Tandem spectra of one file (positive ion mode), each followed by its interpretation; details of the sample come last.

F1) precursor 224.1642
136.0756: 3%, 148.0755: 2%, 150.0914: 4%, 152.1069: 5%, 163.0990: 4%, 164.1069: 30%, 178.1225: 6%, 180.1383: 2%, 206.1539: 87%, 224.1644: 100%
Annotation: Likely formula C13H21NO2 ([M+H]+, ion C13H22NO2+). Confidence 0.86. RT = 8.2 min.
Annotated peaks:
- 150.0914 C9H12NO+ (C4H10O lost)
- 152.1069 C9H14NO+ (C4H8O lost)
- 164.1069 C10H14NO+ (C3H8O lost)
- 178.1225 C11H16NO+ (C2H6O lost)
- 206.1539 C13H20NO+ (H2O lost)
- 224.1644 C13H22NO2+ precursor

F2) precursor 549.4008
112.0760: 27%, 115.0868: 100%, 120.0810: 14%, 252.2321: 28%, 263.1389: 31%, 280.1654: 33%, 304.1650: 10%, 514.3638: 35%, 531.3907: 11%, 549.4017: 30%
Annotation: Likely formula C30H52N4O5 ([M+H]+, ion C30H53N4O5+). Confidence 0.93. RT = 8.2 min.
Annotated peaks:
- 112.0760 C6H10NO+
- 115.0868 C5H11N2O+
- 120.0810 C8H10N+
- 252.2321 C16H30NO+
- 263.1389 C14H19N2O3+
- 280.1654 C14H22N3O3+
- 514.3638 C30H48N3O4+ (H2O + NH3 lost)
- 531.3907 C30H51N4O4+ (H2O lost)
- 549.4017 C30H53N4O5+ precursor

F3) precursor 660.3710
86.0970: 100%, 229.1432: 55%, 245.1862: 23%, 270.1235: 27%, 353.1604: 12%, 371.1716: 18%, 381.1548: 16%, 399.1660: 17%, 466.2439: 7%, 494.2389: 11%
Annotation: Likely formula C32H46N6O8 ([M+NH4]+, ion C32H50N7O8+). Another ion of the same compound would help confirm this. Confidence 0.91. RT = 8.0 min.
Annotated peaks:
- 86.0970 C5H12N+
- 229.1432 C12H21O4+
- 245.1862 C12H25N2O3+
- 270.1235 C15H16N3O2+
- 381.1548 C19H25O8+
- 466.2439 C24H36NO8+ (C8H14N6 lost)
- 494.2389 C23H34N4O8+•

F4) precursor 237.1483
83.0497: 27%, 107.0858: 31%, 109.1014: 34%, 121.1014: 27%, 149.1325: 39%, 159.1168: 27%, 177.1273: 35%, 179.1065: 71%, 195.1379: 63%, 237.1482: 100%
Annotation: Likely formula C14H20O3 ([M+H]+, ion C14H21O3+). Confidence 0.78. RT = 8.2 min.
Annotated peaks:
- 83.0497 C5H7O+ (C9H14O2 lost)
- 107.0858 C8H11+ (C6H10O3 lost)
- 109.1014 C8H13+ (C6H8O3 lost)
- 121.1014 C9H13+ (C5H8O3 lost)
- 149.1325 C11H17+ (C3H4O3 lost)
- 159.1168 C12H15+ (C2H6O3 lost)
- 177.1273 C12H17O+ (C2H4O2 lost)
- 179.1065 C11H15O2+ (C3H6O lost)
- 195.1379 C12H19O2+ (C2H2O lost)
- 237.1482 C14H21O3+ precursor

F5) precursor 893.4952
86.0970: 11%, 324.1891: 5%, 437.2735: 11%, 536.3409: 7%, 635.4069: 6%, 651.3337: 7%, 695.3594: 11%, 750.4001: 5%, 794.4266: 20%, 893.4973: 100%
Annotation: No confident match or formula. RT = 8.1 min

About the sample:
Source given for the study: environmental samples
Mass spectrometer: Q Exactive
Preparation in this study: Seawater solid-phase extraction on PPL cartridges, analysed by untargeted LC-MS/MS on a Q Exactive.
Extract: PPL solid-phase extraction
Material: coastal sea water DOM
Project: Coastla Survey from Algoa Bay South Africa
